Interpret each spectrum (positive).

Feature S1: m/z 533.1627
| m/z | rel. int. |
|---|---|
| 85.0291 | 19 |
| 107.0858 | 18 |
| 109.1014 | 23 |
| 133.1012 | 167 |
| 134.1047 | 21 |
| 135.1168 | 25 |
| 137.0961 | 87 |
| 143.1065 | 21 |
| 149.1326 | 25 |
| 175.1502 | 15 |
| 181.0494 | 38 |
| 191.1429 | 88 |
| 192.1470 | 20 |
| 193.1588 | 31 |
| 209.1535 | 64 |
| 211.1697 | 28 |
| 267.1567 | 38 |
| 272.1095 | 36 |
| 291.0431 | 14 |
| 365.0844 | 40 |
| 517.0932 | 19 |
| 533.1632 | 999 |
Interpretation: Ion C24H30NaO12+, likely [M+Na]+ of C24H30O12; structure open. Class: Tannins. Confidence 0.95. Elutes at 156 s.
Fragment ions: 85.0291 C4H5O2+; 107.0858 C8H11+; 109.1014 C8H13+; 133.1012 C10H13+; 135.1168 C10H15+; 137.0961 C9H13O+; 143.1065 C8H15O2+; 149.1326 C11H17+; 181.0494 C9H9O4+; 191.1429 C13H19O+; 193.1588 C13H21O+; 209.1535 C13H21O2+; 211.1697 C13H23O2+; 267.1567 C13H24NaO4+; 365.0844 C15H18NaO9+; 533.1632 precursor

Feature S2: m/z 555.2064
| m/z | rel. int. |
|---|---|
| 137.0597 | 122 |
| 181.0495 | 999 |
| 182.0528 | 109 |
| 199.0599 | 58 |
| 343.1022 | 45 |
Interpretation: Ion C26H35O13+, likely [M+H]+ of C26H34O13; structure open. Confidence 0.99. Elutes at 157 s.
Fragment ions: 137.0597 C8H9O2+; 181.0495 C9H9O4+; 199.0599 C9H11O5+; 343.1022 C15H19O9+
Chance of each structure for C26H34O13 [M+H]+: COc1cc(C(=O)OCC2OC(Oc3c(OC)cc(CCCO)cc3OC)C(O)C(O)C2O)cc(OC)c1O (in silico): 0.12; other: 0.88

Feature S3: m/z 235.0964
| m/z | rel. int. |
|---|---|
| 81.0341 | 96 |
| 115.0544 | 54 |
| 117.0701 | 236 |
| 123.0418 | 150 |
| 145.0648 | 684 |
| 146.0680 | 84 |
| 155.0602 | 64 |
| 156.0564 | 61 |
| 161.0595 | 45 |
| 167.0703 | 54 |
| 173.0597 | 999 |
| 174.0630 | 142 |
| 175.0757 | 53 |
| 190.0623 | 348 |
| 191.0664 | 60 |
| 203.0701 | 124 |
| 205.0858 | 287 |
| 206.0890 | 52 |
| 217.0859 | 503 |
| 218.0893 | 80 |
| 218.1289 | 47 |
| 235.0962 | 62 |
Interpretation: Composition C13H15O4+; not identified further. Confidence 1.00. Elutes at 162 s.
Fragment ions: 81.0341 C5H5O+; 115.0544 C9H7+; 117.0701 C9H9+; 145.0648 C10H9O+; 161.0595 C10H9O2+; 167.0703 C9H11O3+; 173.0597 C11H9O2+; 175.0757 C11H11O2+; 190.0623 C11H10O3+•; 203.0701 C12H11O3+; 205.0858 C12H13O3+; 217.0859 C13H13O3+; 235.0962 precursor

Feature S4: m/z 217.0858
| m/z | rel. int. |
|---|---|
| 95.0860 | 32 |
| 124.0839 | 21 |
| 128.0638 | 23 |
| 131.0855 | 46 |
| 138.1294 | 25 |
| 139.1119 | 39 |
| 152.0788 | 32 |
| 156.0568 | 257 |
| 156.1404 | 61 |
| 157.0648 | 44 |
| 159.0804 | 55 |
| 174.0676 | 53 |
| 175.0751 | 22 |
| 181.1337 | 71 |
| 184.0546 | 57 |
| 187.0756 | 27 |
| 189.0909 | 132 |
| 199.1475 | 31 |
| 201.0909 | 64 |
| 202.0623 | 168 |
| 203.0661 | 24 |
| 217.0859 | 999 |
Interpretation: Composition C13H13O3+; not identified further. Confidence 1.00. Elutes at 162 s.
Fragment ions: 131.0855 C10H11+; 156.0568 C11H8O+•; 157.0648 C11H9O+; 159.0804 C11H11O+; 174.0676 C11H10O2+•; 175.0751 C11H11O2+; 187.0756 C12H11O2+; 189.0909 C12H13O2+; 202.0623 C12H10O3+•; 217.0859 precursor

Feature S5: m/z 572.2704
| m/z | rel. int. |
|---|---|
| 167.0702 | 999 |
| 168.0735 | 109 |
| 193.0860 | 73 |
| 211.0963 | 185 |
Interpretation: Ion C27H42NO12+, likely [M+NH4]+ of C27H38O12; structure open. Confidence 0.99. Elutes at 164 s.
Fragment ions: 167.0702 C9H11O3+; 193.0860 C11H13O3+; 211.0963 C11H15O4+

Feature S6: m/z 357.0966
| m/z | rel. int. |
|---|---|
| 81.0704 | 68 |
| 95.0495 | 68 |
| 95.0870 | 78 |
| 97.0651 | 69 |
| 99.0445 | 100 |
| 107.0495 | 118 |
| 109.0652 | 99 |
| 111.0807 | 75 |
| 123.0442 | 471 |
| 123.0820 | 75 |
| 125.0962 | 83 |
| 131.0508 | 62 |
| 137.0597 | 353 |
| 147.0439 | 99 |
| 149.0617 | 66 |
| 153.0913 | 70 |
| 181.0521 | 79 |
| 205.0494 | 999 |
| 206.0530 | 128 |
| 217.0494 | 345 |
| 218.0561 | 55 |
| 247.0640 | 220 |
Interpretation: Ion C19H17O7+, likely [M+H]+ of C19H16O7; structure open. Confidence 0.98. Elutes at 175 s.
Fragment ions: 81.0704 C6H9+; 95.0495 C6H7O+; 97.0651 C6H9O+; 99.0445 C5H7O2+; 107.0495 C7H7O+; 109.0652 C7H9O+; 111.0807 C7H11O+; 123.0442 C7H7O2+; 137.0597 C8H9O2+; 147.0439 C9H7O2+; 205.0494 C11H9O4+; 217.0494 C12H9O4+

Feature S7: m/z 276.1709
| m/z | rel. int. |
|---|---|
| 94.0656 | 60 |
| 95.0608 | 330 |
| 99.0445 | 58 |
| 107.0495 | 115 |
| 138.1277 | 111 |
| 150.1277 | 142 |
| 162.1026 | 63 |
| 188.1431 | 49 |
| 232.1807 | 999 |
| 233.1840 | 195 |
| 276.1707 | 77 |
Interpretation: Composition C15H22N3O2+; not identified further. Confidence 0.95. Elutes at 177 s.
Fragment ions: 94.0656 C6H8N+; 95.0608 C5H7N2+; 99.0445 C5H7O2+; 107.0495 C7H7O+; 138.1277 C9H16N+; 150.1277 C10H16N+; 162.1026 C9H12N3+; 188.1431 C13H18N+; 232.1807 C14H22N3+; 276.1707 precursor
Chance of each structure for C15H21N3O2 [M+H]+: CCCCCc1cccn1C(Cc1cnc[nH]1)C(=O)O (in silico): 0.12; other: 0.88

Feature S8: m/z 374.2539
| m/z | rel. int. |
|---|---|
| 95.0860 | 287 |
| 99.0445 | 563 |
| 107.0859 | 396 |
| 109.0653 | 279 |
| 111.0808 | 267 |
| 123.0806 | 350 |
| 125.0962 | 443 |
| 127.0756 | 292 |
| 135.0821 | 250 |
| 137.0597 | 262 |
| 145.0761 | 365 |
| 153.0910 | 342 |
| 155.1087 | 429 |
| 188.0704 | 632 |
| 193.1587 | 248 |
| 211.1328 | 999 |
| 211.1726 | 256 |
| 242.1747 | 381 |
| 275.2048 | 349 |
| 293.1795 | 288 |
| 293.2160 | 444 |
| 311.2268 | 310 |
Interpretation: Composition C19H36NO6+; not identified further. Confidence 0.93. Elutes at 186 s.
Fragment ions: 95.0860 C7H11+; 99.0445 C5H7O2+; 107.0859 C8H11+; 109.0653 C7H9O+; 111.0808 C7H11O+; 123.0806 C8H11O+; 127.0756 C7H11O2+; 137.0597 C8H9O2+; 153.0910 C9H13O2+; 188.0704 C11H10NO2+; 193.1587 C13H21O+; 211.1328 C12H19O3+; 242.1747 C13H24NO3+

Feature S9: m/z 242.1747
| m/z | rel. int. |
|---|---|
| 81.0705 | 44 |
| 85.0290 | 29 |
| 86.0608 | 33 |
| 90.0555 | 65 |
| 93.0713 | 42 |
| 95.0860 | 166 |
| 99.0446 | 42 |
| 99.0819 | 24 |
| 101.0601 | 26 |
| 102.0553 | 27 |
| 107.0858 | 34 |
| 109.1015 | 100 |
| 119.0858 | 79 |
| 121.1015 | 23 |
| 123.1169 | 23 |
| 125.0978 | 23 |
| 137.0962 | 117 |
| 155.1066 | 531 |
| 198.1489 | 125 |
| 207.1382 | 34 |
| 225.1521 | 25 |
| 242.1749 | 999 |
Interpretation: Composition C13H24NO3+; not identified further. Confidence 0.99. Elutes at 190 s.
Fragment ions: 81.0705 C6H9+; 85.0290 C4H5O2+; 86.0608 C4H8NO+; 90.0555 C3H8NO2+; 95.0860 C7H11+; 99.0446 C5H7O2+; 101.0601 C5H9O2+; 102.0553 C4H8NO2+; 107.0858 C8H11+; 109.1015 C8H13+; 119.0858 C9H11+; 121.1015 C9H13+; 123.1169 C9H15+; 137.0962 C9H13O+; 155.1066 C9H15O2+; 198.1489 C11H20NO2+; 207.1382 C13H19O2+; 242.1749 precursor

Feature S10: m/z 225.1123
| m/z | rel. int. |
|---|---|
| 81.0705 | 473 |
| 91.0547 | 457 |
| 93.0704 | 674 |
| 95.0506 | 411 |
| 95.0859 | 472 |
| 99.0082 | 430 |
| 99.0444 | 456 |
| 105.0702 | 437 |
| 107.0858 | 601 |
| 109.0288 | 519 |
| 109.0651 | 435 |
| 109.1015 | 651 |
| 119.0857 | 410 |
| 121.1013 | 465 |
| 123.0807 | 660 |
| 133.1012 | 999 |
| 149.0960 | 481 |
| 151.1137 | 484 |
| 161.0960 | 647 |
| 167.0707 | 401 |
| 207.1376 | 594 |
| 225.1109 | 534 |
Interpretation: Composition C12H17O4+; not identified further. Confidence 0.99. Elutes at 195 s.
Fragment ions: 81.0705 C6H9+; 91.0547 C7H7+; 93.0704 C7H9+; 95.0859 C7H11+; 99.0082 C4H3O3+; 99.0444 C5H7O2+; 105.0702 C8H9+; 107.0858 C8H11+; 109.0288 C6H5O2+; 109.0651 C7H9O+; 109.1015 C8H13+; 119.0857 C9H11+; 121.1013 C9H13+; 123.0807 C8H11O+; 133.1012 C10H13+; 149.0960 C10H13O+; 161.0960 C11H13O+; 167.0707 C9H11O3+; 225.1109 precursor

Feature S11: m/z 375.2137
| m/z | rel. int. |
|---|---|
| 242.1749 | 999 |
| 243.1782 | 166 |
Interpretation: Not annotated. Elutes at 197 s.

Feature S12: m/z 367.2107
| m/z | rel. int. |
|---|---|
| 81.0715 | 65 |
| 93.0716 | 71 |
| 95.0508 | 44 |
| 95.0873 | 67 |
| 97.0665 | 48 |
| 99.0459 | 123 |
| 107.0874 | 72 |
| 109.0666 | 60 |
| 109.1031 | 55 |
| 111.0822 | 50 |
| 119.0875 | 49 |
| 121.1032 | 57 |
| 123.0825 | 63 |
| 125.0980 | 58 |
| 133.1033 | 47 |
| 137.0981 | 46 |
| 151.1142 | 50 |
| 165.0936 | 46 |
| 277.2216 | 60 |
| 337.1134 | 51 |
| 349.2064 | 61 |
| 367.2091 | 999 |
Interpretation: Unassigned. Elutes at 215 s.

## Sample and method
Listed for the study as a whole: Homo sapiens, environmental samples
Acquired on: Orbitrap (Q-Exactive)
Study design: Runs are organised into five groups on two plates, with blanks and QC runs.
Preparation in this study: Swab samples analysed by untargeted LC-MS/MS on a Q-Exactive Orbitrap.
Sample: material: swab
